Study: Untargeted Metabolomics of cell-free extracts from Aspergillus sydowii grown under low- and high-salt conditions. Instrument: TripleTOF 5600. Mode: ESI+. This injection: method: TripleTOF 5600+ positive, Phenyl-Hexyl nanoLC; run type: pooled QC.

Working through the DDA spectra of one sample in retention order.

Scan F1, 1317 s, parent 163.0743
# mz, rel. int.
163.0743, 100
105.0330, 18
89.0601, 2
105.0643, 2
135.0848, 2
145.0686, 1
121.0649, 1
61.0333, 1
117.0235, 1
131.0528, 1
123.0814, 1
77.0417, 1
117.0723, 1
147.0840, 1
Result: C10H11O2+; most likely C10H10O2 as [M+H]+. No structure assigned. Estimated probability 0.94.
Possible structures for C10H10O2 [M+H]+ (probability): Benzoylacetone, CC(=O)CC(=O)c1ccccc1, p=30%; 1-cyclopenta-2,4-dien-1-ylidene-5-hydroxypent-3-en-2-one, O=C(C=CCO)C=C1C=CC=C1, p=16%; 3-hydroxy-1-phenylbut-3-en-1-one, C=C(O)CC(=O)c1ccccc1, p=8%; Allyl benzoate, C=CCOC(=O)c1ccccc1, p=4%; other, p=42%
Assigned peaks: 105.0330 = C7H5O+; 121.0649 = C8H9O+; 163.0743 = precursor

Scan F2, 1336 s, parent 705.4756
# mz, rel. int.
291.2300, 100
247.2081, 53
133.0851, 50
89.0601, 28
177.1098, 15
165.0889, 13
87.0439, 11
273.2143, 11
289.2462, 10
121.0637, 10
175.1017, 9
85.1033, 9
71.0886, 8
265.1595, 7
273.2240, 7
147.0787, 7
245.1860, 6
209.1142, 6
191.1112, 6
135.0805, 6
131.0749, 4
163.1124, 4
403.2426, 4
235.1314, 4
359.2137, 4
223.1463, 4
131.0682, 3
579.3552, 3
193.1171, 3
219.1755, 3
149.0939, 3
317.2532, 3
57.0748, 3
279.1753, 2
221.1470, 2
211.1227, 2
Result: Ion formula C37H69O12+; adduct and structure open. Another ion of the same compound would help confirm this. Estimated probability 0.91.
Assigned peaks: 87.0439 = C4H7O2+; 89.0601 = C4H9O2+; 121.0637 = C8H9O+; 133.0851 = C6H13O3+; 135.0805 = C9H11O+; 265.1595 = C19H21O+; 291.2300 = C19H31O2+

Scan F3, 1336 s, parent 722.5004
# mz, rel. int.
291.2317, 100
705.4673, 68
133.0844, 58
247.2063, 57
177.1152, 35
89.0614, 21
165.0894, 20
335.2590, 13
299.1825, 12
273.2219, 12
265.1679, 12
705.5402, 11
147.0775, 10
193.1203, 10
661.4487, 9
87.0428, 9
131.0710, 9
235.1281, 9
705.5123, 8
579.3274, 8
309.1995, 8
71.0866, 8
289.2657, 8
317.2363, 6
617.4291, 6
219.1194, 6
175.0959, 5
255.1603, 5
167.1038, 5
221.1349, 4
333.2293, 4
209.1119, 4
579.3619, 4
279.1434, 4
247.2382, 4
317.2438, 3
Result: Ion formula C37H72NO12+; adduct and structure open. Likely class: Phenol ethers. Estimated probability 0.99.
Assigned peaks: 71.0866 = C5H11+; 87.0428 = C4H7O2+; 131.0710 = C6H11O3+; 175.0959 = C8H15O4+; 247.2063 = C17H27O+; 255.1603 = C14H23O4+; 273.2219 = C19H29O+; 291.2317 = C19H31O2+; 335.2590 = C21H35O3+; 617.4291 = C33H61O10+; 661.4487 = C35H65O11+

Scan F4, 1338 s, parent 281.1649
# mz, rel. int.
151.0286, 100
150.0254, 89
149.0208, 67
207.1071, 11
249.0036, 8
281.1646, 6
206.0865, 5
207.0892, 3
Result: Unknown.

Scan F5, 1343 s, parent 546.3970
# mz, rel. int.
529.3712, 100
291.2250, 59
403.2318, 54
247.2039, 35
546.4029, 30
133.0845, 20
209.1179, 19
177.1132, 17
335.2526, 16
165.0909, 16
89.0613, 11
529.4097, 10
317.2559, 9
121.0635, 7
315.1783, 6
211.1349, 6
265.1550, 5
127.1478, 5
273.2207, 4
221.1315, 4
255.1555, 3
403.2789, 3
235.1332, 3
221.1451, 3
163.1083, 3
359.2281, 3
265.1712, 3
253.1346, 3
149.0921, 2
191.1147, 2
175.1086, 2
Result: C29H56NO8+; most likely C29H52O8 as [M+NH4]+. No structure assigned. Likely class: Benzene and substituted derivatives. Estimated probability 0.96.
Possible structures for C29H52O8 [M+NH4]+ (probability): CCCCCCC(C)(C)c1ccc(OCCOCCOCCOCCOCCOCCOCCO)cc1, p=31%; CCCCCCCCCc1ccc(OCCOCCOCCOCCOCCOCCOCCO)cc1, p=15%; CCC(C)CCC(CC)c1ccc(OCCOCCOCCOCCOCCOCCOCCO)cc1, p=5%; CC(C)CCCCCCc1ccc(OCCOCCOCCOCCOCCOCCOCCO)cc1, p=4%; other, p=45%
Assigned peaks: 121.0635 = C8H9O+; 127.1478 = C9H19+; 165.0909 = C10H13O2+; 209.1179 = C12H17O3+; 247.2039 = C17H27O+; 273.2207 = C19H29O+; 315.1783 = C16H27O6+; 403.2318 = C20H35O8+; 529.3712 = C29H53O8+; 546.4029 = precursor

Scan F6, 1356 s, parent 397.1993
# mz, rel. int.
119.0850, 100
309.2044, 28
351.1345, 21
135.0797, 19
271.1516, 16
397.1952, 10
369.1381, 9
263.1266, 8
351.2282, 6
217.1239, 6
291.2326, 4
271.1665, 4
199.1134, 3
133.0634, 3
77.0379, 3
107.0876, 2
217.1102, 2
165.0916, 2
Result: Ion formula C24H29O5+; adduct and structure open. Another ion of the same compound would help confirm this. Estimated probability 0.92.
Assigned peaks: 119.0850 = C9H11+; 135.0797 = C9H11O+; 217.1239 = C14H17O2+; 263.1266 = C15H19O4+

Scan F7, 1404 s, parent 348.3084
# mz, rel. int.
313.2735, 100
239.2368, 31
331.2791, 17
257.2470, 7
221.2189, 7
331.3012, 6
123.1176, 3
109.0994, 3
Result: Tentative composition C19H42NO4+. Another ion of the same compound would help confirm this. Estimated probability 0.70.
Assigned peaks: 239.2368 = C16H31O+; 257.2470 = C16H33O2+; 313.2735 = C19H37O3+

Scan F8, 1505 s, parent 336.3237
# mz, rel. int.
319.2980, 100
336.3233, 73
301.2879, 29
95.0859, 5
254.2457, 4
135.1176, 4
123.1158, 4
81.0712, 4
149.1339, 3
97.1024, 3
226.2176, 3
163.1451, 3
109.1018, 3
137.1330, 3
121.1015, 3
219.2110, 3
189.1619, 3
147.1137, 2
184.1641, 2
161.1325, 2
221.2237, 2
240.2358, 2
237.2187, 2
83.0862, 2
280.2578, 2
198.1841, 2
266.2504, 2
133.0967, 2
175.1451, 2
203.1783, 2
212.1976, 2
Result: Ion formula C22H42NO+; adduct and structure open. Estimated probability 0.99.
Assigned peaks: 95.0859 = C7H11+; 301.2879 = C22H37+; 319.2980 = C22H39O+; 336.3233 = precursor
